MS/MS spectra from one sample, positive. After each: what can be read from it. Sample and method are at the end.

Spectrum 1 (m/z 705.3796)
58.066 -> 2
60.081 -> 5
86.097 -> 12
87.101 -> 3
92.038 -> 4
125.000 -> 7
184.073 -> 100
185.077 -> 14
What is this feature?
Best formula C43H49FN4O4 as [M+H]+; not identified further. Retention 17.6 min.
Fragment ions: m/z 86.097 C5H12N+; m/z 60.081 C3H10N+

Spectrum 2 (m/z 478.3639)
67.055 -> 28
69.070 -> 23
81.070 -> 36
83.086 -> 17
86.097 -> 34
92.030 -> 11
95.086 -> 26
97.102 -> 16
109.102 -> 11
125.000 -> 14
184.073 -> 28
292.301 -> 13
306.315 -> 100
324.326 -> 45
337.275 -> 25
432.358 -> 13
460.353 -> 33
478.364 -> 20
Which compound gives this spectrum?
Formula only (level 4): C27H47N3O4, [M+H]+. Retention 18.0 min.
Fragment ions: m/z 478.364 C27H48N3O4+ (precursor); m/z 460.353 C27H46N3O3+; m/z 337.275 C21H37O3+; m/z 324.326 C21H42NO+; m/z 306.315 C21H40N+; m/z 292.301 C20H38N+; m/z 109.102 C8H13+; m/z 97.102 C7H13+; m/z 95.086 C7H11+; m/z 86.097 C5H12N+; m/z 83.086 C6H11+; m/z 81.070 C6H9+; m/z 69.070 C5H9+; m/z 67.055 C5H7+

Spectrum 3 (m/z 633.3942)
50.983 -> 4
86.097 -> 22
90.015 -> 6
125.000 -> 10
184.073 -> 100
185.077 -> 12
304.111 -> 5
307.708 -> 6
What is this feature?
Unassigned. Retention 18.0 min.

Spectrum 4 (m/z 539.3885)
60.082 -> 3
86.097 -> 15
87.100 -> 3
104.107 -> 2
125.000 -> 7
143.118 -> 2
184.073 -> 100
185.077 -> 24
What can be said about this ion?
No confident match or formula. Retention 18.5 min.

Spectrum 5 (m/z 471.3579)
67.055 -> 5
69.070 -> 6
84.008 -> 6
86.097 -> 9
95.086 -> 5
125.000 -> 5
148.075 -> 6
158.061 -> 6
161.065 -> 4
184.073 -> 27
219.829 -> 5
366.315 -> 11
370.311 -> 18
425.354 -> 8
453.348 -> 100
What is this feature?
Tentative composition C29H47N2O3+. Confidence 0.70. Retention 18.7 min.
Fragment ions: m/z 453.348 C29H45N2O2+; m/z 425.354 C28H45N2O+; m/z 370.311 C25H40NO+; m/z 158.061 C10H8NO+; m/z 95.086 C7H11+; m/z 86.097 C5H12N+; m/z 84.008 C3H2NO2+; m/z 69.070 C5H9+; m/z 67.055 C5H7+

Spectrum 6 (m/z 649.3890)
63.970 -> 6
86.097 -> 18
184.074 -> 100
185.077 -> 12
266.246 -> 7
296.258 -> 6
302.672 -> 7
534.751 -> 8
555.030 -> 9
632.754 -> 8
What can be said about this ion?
No annotation. Retention 19.0 min.

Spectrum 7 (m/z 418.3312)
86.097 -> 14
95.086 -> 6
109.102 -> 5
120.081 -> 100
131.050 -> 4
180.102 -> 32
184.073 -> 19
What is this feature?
C26H44NO3+; most likely C26H43NO3 as [M+H]+. No structure assigned. Confidence 0.94. Retention 21.3 min.
Fragment ions: m/z 180.102 C10H14NO2+; m/z 131.050 C9H7O+; m/z 120.081 C8H10N+; m/z 109.102 C8H13+; m/z 95.086 C7H11+; m/z 86.097 C5H12N+
Ranked candidates for C26H43NO3 [M+H]+: methyl (2S)-2-(hexadecanoylamino)-3-phenylpropanoate, CCCCCCCCCCCCCCCC(=O)NC(Cc1ccccc1)C(=O)OC (in silico) (0.24); other (0.76)

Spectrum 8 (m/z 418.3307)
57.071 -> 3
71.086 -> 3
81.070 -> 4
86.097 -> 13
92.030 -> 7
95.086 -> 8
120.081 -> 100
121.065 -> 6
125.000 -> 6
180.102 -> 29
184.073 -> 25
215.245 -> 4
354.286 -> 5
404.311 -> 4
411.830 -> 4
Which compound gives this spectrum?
C26H44NO3+; most likely C26H43NO3 as [M+H]+. No structure assigned. Confidence 0.93. Retention 21.3 min.
Fragment ions: m/z 180.102 C10H14NO2+; m/z 121.065 C8H9O+; m/z 120.081 C8H10N+; m/z 95.086 C7H11+; m/z 86.097 C5H12N+
Ranked candidates for C26H43NO3 [M+H]+: methyl (2S)-2-(hexadecanoylamino)-3-phenylpropanoate, CCCCCCCCCCCCCCCC(=O)NC(Cc1ccccc1)C(=O)OC (in silico) (0.24); other (0.76)

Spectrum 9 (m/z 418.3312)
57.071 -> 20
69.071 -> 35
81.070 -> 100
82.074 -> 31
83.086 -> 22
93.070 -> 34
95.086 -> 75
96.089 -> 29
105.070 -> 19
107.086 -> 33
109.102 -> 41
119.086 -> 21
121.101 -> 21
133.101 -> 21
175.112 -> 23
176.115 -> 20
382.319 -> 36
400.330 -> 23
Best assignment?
C26H44NO3+; most likely C26H40O3 as [M+NH4]+. No structure assigned. Confidence 0.85. Retention 21.4 min.
Fragment ions: m/z 175.112 C12H15O+; m/z 133.101 C10H13+; m/z 121.101 C9H13+; m/z 119.086 C9H11+; m/z 109.102 C8H13+; m/z 107.086 C8H11+; m/z 105.070 C8H9+; m/z 95.086 C7H11+; m/z 93.070 C7H9+; m/z 83.086 C6H11+; m/z 81.070 C6H9+; m/z 69.071 C5H9+; m/z 57.071 C4H9+

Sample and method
Organism or sample type: Caenorhabditis elegans
MS platform: Q Exactive HF
Material: worm body (endo-metabolome)
Method: MS2 acquisition: prm
Genotype: wild type (N2)
Project: Modular metabolite assembly in C. elegans depends on carboxylesterases and formation of lysosome-related organelles
Keywords: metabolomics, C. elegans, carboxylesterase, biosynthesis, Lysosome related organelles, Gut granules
